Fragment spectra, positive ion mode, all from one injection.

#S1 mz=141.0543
81.0335|24.6 (C5H5O+ (loss of C2H4O2))
95.0489|12.6 (C6H7O+ (loss of CH2O2))
123.0437|100.0 (C7H7O2+ (loss of H2O))
141.0543|13.8 (C7H9O3+ precursor)
Annotation: Ion C7H9O3+, likely [M+H]+ of C7H8O3; structure open. Retention time: 53 s.
Possible structures for C7H8O3 [M+H]+ (probability): 2-(2-oxopropyl)-2H-furan-5-one, CC(=O)CC1C=CC(=O)O1, p=7%; 4-(2-oxopropyl)-2H-furan-5-one, CC(=O)CC1=CCOC1=O, p=5%; 1-acetyl-3-oxabicyclo[3.1.0]hexan-2-one, CC(=O)C12CC1COC2=O, p=4%; 5-acetyl-5-methylfuran-2-one, CC(=O)C1(C)C=CC(=O)O1, p=3%; 4-acetyl-2,3-dihydropyran-6-one, CC(=O)C1=CC(=O)OCC1, p=3%; none of these, p=78%

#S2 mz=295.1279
202.0730|3.9 (C11H10N2O2+•)
203.0809|15.5 (C11H11N2O2+ (loss of C3H8O3))
204.0887|1.7
205.0966|1.3 (C11H13N2O2+ (loss of C3H6O3))
211.0708|1.5 (C9H11N2O4+ (loss of C5H8O))
216.0888|1.8
217.0967|30.6 (C12H13N2O2+ (loss of C2H6O3))
231.1123|5.6 (C13H15N2O2+ (loss of CH2O2 + H2O))
231.1474|1.3
233.0914|3.3 (C12H13N2O3+ (loss of C2H6O2))
244.0835|3.7 (C13H12N2O3+•)
247.1069|10.8 (C13H15N2O3+ (loss of CH4O2))
259.1076|13.3 (C14H15N2O3+ (loss of 2 H2O))
262.0940|2.4
277.1174|21.4 (C14H17N2O4+ (loss of H2O))
295.1277|100.0 (C14H19N2O5+ precursor)
Annotation: Ion C14H19N2O5+, likely [M+H]+ of C14H18N2O5; structure open. Retention time: 35 s.

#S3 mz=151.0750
123.0438|100.0 (C7H7O2+ (loss of C2H4))
128.0189|4.2
151.0752|19.8 (C9H11O2+ precursor)
Annotation: Composition C9H11O2+; not identified further. Retention time: 41 s.

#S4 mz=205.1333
80.0494|1.1 (C5H6N+)
84.0807|3.6 (C5H10N+)
97.0282|1.3
106.0648|1.7 (C7H8N+ (loss of C5H9NO))
120.0805|1.4 (C8H10N+ (loss of C4H7NO))
122.0961|1.6 (C8H12N+ (loss of C4H5NO))
127.0385|1.2
130.0647|3.1 (C9H8N+ (loss of C3H9NO))
132.0804|9.3 (C9H10N+ (loss of C3H7NO))
147.0913|2.5 (C9H11N2+ (loss of C3H6O))
148.0753|12.2 (C9H10NO+ (loss of C3H7N))
149.1070|19.6 (C9H13N2+ (loss of C3H4O))
156.0804|2.3 (C11H10N+ (loss of CH7NO))
162.0910|9.3 (C10H12NO+ (loss of C2H5N))
172.0753|12.9
174.0909|27.3 (C11H12NO+ (loss of CH5N))
187.1225|4.5 (C12H15N2+ (loss of H2O))
205.1331|100.0 (C12H17N2O+ precursor)
Annotation: Ion C12H17N2O+, likely [M+H]+ of C12H16N2O; structure open. Class: Pyridines and derivatives. Retention time: 35 s.
Possible structures for C12H16N2O [M+H]+ (probability): 1-[5-[(2S)-1-methylpyrrolidin-2-yl]-3-pyridinyl]ethanone, CC(=O)c1cncc(C2CCCN2C)c1, p=19%; 1-[5-(1-methylpyrrolidin-2-yl)-2-pyridinyl]ethanone, CC(=O)c1ccc(C2CCCN2C)cn1, p=15%; 1-(2-pyridin-3-ylpyrrolidin-1-yl)propan-1-one, CCC(=O)N1CCCC1c1cccnc1 (in silico), p=9%; none of these, p=57%

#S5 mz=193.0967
106.0285|48.7 (C6H4NO+ (loss of C4H9NO))
147.0913|28.3 (C9H11N2+ (loss of CH2O2))
148.0752|100.0 (C9H10NO+ (loss of CH3NO))
162.0910|4.5
175.0862|29.7 (C10H11N2O+ (loss of H2O))
193.0965|40.0 (C10H13N2O2+ precursor)
Annotation: Ion C10H13N2O2+, likely [M+H]+ of C10H12N2O2; structure open. Retention time: 36 s.
Possible structures for C10H12N2O2 [M+H]+ (probability): 3-(4-Formylaminobutyryl)pyridine, O=CNCCCC(=O)c1cccnc1, p=48%; none of these, p=52%

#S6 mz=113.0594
84.0443|2.0
85.0476|4.0
85.0647|13.0 (C5H9O+ (loss of CO))
95.0125|24.0
95.0489|36.0 (C6H7O+ (loss of H2O))
96.0078|1.7
113.0594|100.0 (C6H9O2+ precursor)
Annotation: Ion C6H9O2+, likely [M+H]+ of C6H8O2; structure open. Retention time: 56 s.

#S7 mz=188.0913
84.0443|100.0 (C4H6NO+)
87.0439|7.9
130.0495|23.3 (C5H8NO3+ (loss of C3H6O))
142.0859|19.3 (C7H12NO2+ (loss of CH2O2))
153.0543|8.8 (C8H9O3+ (loss of H2O + NH3))
170.0808|15.8 (C8H12NO3+ (loss of H2O))
188.0911|12.3 (C8H14NO4+ precursor)
Annotation: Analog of Glutamic acid gamma methyl ester (COC(=O)CCC(N)C(=O)O); mass difference +26.0157, +C2H2. That gives C8H13NO4 ([M+H]+). Treat the relationship as a lead only. Retention time: 34 s.

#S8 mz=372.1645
97.0282|10.0 (C5H5O2+)
126.0546|10.1 (C6H8NO2+)
146.0597|65.7 (C9H8NO+)
147.0437|19.7 (C9H7O2+)
151.0750|48.4 (C9H11O2+)
154.0860|14.2 (C8H12NO2+)
163.0386|10.9 (C9H7O3+)
165.0543|78.7 (C9H9O3+)
165.0907|27.1 (C10H13O2+)
192.1014|37.1 (C11H14NO2+)
201.0539|11.2 (C12H9O3+)
205.0854|49.9 (C12H13O3+)
210.1120|18.9 (C11H16NO3+)
217.0854|12.7
219.0650|14.1
247.0957|21.3 (C14H15O4+)
265.1061|88.7 (C14H17O5+)
276.1222|12.4 (C15H18NO4+ (loss of C2H8O4))
288.1221|20.1 (C16H18NO4+ (loss of CH8O4))
336.1432|100.0 (C17H22NO6+ (loss of 2 H2O))
354.1538|54.2 (C17H24NO7+ (loss of H2O))
372.1604|17.3 (C17H26NO8+ precursor)
Annotation: Composition C17H26NO8+; not identified further. Retention time: 53 s.

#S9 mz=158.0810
84.0807|4.2 (C5H10N+ (loss of C2H2O3))
98.0599|23.2 (C5H8NO+ (loss of C2H4O2))
112.0754|100.0 (C6H10NO+ (loss of CH2O2))
116.0704|37.0 (C5H10NO2+ (loss of C2H2O))
140.0703|20.8 (C7H10NO2+ (loss of H2O))
158.0808|17.7 (C7H12NO3+ precursor)
Annotation: Ion C7H12NO3+, likely [M+H]+ of C7H11NO3; structure open. Retention time: 35 s.
Possible structures for C7H11NO3 [M+H]+ (probability): N-acetylproline, CC(=O)N1CCCC1C(=O)O, p=19%; none of these, p=81%

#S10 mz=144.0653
84.0443|9.3 (C4H6NO+ (loss of C2H4O2))
84.0807|21.3
84.9596|7.2
85.0647|7.9 (C5H9O+ (loss of CHNO2))
98.0598|100.0 (C5H8NO+ (loss of CH2O2))
98.0961|8.8
126.0547|5.1 (C6H8NO2+ (loss of H2O))
126.0910|10.5
144.0653|14.1 (C6H10NO3+ precursor)
Annotation: Composition C6H10NO3+; not identified further. Retention time: 32 s.

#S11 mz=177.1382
80.0494|8.1 (C5H6N+ (loss of C6H11N))
84.0807|10.0 (C5H10N+ (loss of C6H7N))
94.0649|91.2 (C6H8N+ (loss of C5H9N))
98.0598|4.1
120.0805|33.4 (C8H10N+ (loss of C3H7N))
132.0804|4.8 (C9H10N+ (loss of C2H7N))
134.0960|7.5 (C9H12N+ (loss of C2H5N))
159.0913|7.5
177.1380|100.0 (C11H17N2+ precursor)
Annotation: Composition C11H17N2+; not identified further. Retention time: 54 s.
Possible structures (probability): N-Methylnicotinium, CN1CCCC1c1ccc[n+](C)c1 as [M]+, p=20%; Methylnicotine, Cc1ccc(C2CCCN2C)cn1 as [M+H]+, p=6%; none of these, p=74%

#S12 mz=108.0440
80.0495|86.9 (C5H6N+ (loss of CO))
108.0442|100.0 (C6H6NO+ precursor)
Annotation: Composition C6H6NO+; not identified further. Retention time: 41 s.

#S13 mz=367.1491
85.0283|9.9 (C4H5O2+)
130.0648|26.0 (C9H8N+)
132.0804|16.5 (C9H10N+)
144.0805|35.3 (C10H10N+)
146.0597|52.3 (C9H8NO+)
156.0805|37.7 (C11H10N+)
168.0805|17.4 (C12H10N+)
170.0596|10.9 (C11H8NO+)
183.0912|16.9 (C12H11N2+)
188.0702|100.0 (C11H10NO2+)
202.0861|15.5 (C12H12NO2+)
205.0970|13.0
218.0655|16.1 (C8H12NO6+)
229.0967|83.9 (C13H13N2O2+)
230.0808|12.6 (C13H12NO3+)
258.1119|25.1 (C15H16NO3+)
276.1222|22.7 (C15H18NO4+ (loss of C2H5NO3))
303.1325|11.4 (C16H19N2O4+ (loss of CH2O2 + H2O))
331.1280|16.7
332.1120|49.8 (C17H18NO6+ (loss of H2O + NH3))
349.1388|43.7
367.1511|22.2 (C17H23N2O7+ precursor)
Annotation: Tentative: 1-beta-D-Glucopyranosyl-L-tryptophan (C17H22N2O7, [M+H]+), NC(Cc1cn(C2OC(CO)C(O)C(O)C2O)c2ccccc12)C(=O)O, or a close isomer. (Nucleosides, nucleotides, and analogues / Nucleoside and nucleotide analogues). Retention time: 44 s.

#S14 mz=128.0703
82.0651|27.7 (C5H8N+ (loss of CH2O2))
84.0443|62.5 (C4H6NO+ (loss of C2H4O))
100.0754|25.0 (C5H10NO+ (loss of CO))
110.0597|16.1 (C6H8NO+ (loss of H2O))
128.0701|100.0 (C6H10NO2+ precursor)
Annotation: Composition C6H10NO2+; not identified further. Possibly formed in the source. Retention time: 49 s.

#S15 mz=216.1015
93.0697|4.8 (C7H9+)
96.0442|23.2 (C5H6NO+)
121.0645|100.0 (C8H9O+ (loss of C5H5NO))
198.0760|7.5
216.1018|18.0 (C13H14NO2+ precursor)
Annotation: Ion C13H14NO2+, likely [M+H]+ of C13H13NO2; structure open. Class: Pyridines and derivatives. Retention time: 42 s.
Possible structures for C13H14NO2 [M]+ (probability): Oc1ccc(CC[n+]2cccc(O)c2)cc1 (in silico), p=19%; none of these, p=81%

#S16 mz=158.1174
86.0600|8.2 (C4H8NO+ (loss of C4H8O))
87.0678|7.1
98.0963|16.1 (C6H12N+ (loss of C2H4O2))
112.0755|100.0 (C6H10NO+ (loss of C2H6O))
140.0703|4.9
140.1066|8.4 (C8H14NO+ (loss of H2O))
158.1170|21.4 (C8H16NO2+ precursor)
Annotation: Ion C8H16NO2+, likely [M+H]+ of C8H15NO2; structure open. Retention time: 47 s.

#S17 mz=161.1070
107.0601|19.5 (C6H7N2+ (loss of C4H6))
130.0648|4.1
144.0805|100.0 (C10H10N+ (loss of NH3))
161.1071|41.9 (C10H13N2+ precursor)
Annotation: Putatively Anatabine (C10H12N2, [M+H]+): c1(C2CC=CCN2)cccnc1. Belongs to Organic nitrogen compounds > Organonitrogen compounds. Retention time: 40 s.

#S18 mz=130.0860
84.0444|100.0 (C4H6NO+ (loss of C2H6O))
84.0807|8.7 (C5H10N+ (loss of CH2O2))
85.0283|99.8 (C4H5O2+ (loss of C2H7N))
85.0646|14.1 (C5H9O+ (loss of CH3NO))
112.0754|5.6 (C6H10NO+ (loss of H2O))
130.0859|64.0 (C6H12NO2+ precursor)
Annotation: Composition C6H12NO2+; not identified further. Retention time: 49 s.

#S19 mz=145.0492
81.0335|9.7 (C5H5O+ (loss of CH2O2 + H2O))
85.0283|16.1 (C4H5O2+ (loss of C2H4O2))
85.0647|9.9
87.0439|10.7 (C4H7O2+ (loss of C2H2O2))
99.0438|100.0 (C5H7O2+ (loss of CH2O2))
110.0122|8.5
127.0387|27.9 (C6H7O3+ (loss of H2O))
145.0494|23.4 (C6H9O4+ precursor)
Annotation: Composition C6H9O4+; not identified further. Retention time: 44 s.

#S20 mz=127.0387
79.0542|0.9
81.0335|7.8 (C5H5O+ (loss of CH2O2))
81.0527|1.2
81.0698|2.8
84.0149|1.2
84.0443|0.8
85.0283|1.1 (C4H5O2+ (loss of C2H2O))
85.0647|1.5
93.0201|0.8
97.0281|1.4 (C5H5O2+ (loss of CH2O))
99.0438|2.0 (C5H7O2+ (loss of CO))
106.0650|0.7
109.0282|17.2 (C6H5O2+ (loss of H2O))
109.0474|7.9
109.0641|1.1
110.0234|1.6
127.0387|100.0 (C6H7O3+ precursor)
Annotation: Composition C6H7O3+; not identified further. Retention time: 37 s.

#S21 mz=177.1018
80.0494|7.6 (C5H6N+ (loss of C5H7NO))
84.0807|10.8 (C5H10N+ (loss of C5H3NO))
94.0649|100.0 (C6H8N+ (loss of C4H5NO))
101.0231|18.5
120.0805|36.0 (C8H10N+ (loss of C2H3NO))
132.0805|4.3 (C9H10N+ (loss of CH3NO))
134.0961|7.6 (C9H12N+ (loss of HNCO))
159.0912|6.5 (C10H11N2+ (loss of H2O))
177.1020|75.8 (C10H13N2O+ precursor)
Annotation: Composition C10H13N2O+; not identified further. Class: Pyridines and derivatives. Possibly formed in the source. Retention time: 41 s.

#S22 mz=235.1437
80.0495|14.9 (C5H6N+)
94.0650|2.2 (C6H8N+)
106.0649|15.9 (C7H8N+)
117.0570|4.9 (C8H7N+•)
120.0805|8.5 (C8H10N+)
128.0703|9.1 (C6H10NO2+)
130.0649|24.2 (C9H8N+)
132.0805|36.5 (C9H10N+)
134.0961|2.1 (C9H12N+)
152.0704|3.7 (C8H10NO2+ (loss of C5H9N))
156.1017|18.2 (C8H14NO2+ (loss of C5H5N))
161.1070|15.6 (C10H13N2+ (loss of C3H6O2))
178.0860|1.8 (C10H12NO2+ (loss of C3H7N))
189.1023|1.6 (C11H13N2O+ (loss of C2H6O))
207.1126|1.9 (C11H15N2O2+ (loss of C2H4))
217.0969|4.9
217.1326|1.6 (C13H17N2O+ (loss of H2O))
235.1436|100.0 (C13H19N2O2+ precursor)
Annotation: Ion C13H19N2O2+, likely [M+H]+ of C13H18N2O2; structure open. Retention time: 47 s.
Possible structures for C13H18N2O2 [M+H]+ (probability): CCOC(=O)CN1CCCC1c1cccnc1 (in silico), p=24%; none of these, p=76%

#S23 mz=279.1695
130.0647|7.4 (C9H8N+)
161.1069|100.0 (C10H13N2+)
221.1280|19.6 (C12H17N2O2+ (loss of C3H6O))
279.1689|37.7 (C15H23N2O3+ precursor)
Annotation: Ion formula probably C15H23N2O3+. Retention time: 34 s.

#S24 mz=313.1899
84.0807|6.8 (C5H10N+)
106.0649|4.6 (C7H8N+)
123.0437|38.9 (C7H7O2+)
137.0594|16.1 (C8H9O2+)
151.0750|100.0 (C9H11O2+)
163.1226|72.7 (C10H15N2+)
177.1018|21.6 (C10H13N2O+)
Annotation: Composition C19H25N2O2+; not identified further. Retention time: 49 s.

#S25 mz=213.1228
123.0913|20.3 (C7H11N2+ (loss of C3H6O3))
133.0281|4.9
135.0912|48.2 (C8H11N2+ (loss of C2H6O3))
139.0860|3.6 (C7H11N2O+ (loss of C3H6O2))
147.0912|6.8 (C9H11N2+ (loss of CH6O3))
149.1070|30.4 (C9H13N2+ (loss of CH2O2 + H2O))
151.0862|7.7 (C8H11N2O+ (loss of C2H6O2))
159.0913|5.0 (C10H11N2+ (loss of 3 H2O))
165.1018|5.9 (C9H13N2O+ (loss of CH4O2))
177.1017|68.0 (C10H13N2O+ (loss of 2 H2O))
195.1123|40.3 (C10H15N2O2+ (loss of H2O))
213.1227|100.0 (C10H17N2O3+ precursor)
Annotation: Ion C10H17N2O3+, likely [M+H]+ of C10H16N2O3; structure open. Class: Diazines. Retention time: 38 s.
Possible structures for C10H16N2O3 [M+H]+ (probability): Cc1cnc(C)c(CC(O)C(O)CO)n1 (in silico), p=8%; 4-(5,6-dimethylpyrazin-2-yl)butane-1,2,3-triol, Cc1ncc(CC(O)C(O)CO)nc1C, p=7%; Cc1cnc(CC(O)C(O)CO)c(C)n1 (in silico), p=4%; none of these, p=81%

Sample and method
Instrument: Q Exactive
Extract: methanol-water (1:1)
Method: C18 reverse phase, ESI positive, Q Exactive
Material: tobacco stain extract
Run type: standard
Project: phase2 1000 teeth
MassIVE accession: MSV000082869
